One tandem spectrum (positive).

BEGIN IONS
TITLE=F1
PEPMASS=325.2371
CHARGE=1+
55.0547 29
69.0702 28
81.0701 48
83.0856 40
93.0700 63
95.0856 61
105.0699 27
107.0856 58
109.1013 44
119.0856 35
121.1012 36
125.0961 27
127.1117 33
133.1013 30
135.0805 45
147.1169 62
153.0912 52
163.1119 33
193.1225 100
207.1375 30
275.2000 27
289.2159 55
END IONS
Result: Fragment formulas: 289.2159 C19H29O2+, 193.1225 C12H17O2+, 147.1169 C11H15+, 107.0856 C8H11+, 95.0856 C7H11+, 93.0700 C7H9+. C19H33O4+; most likely C19H32O4 as [M+H]+. No structure assigned. Estimated probability 0.85. RT 3.7 min.

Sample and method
Source given for the study: environmental samples
Mass spectrometer: Q Exactive
Preparation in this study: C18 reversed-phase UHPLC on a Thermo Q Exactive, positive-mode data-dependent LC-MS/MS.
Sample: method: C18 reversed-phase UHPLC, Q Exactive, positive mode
Dataset: EMP 500 Metabolomics
Accession: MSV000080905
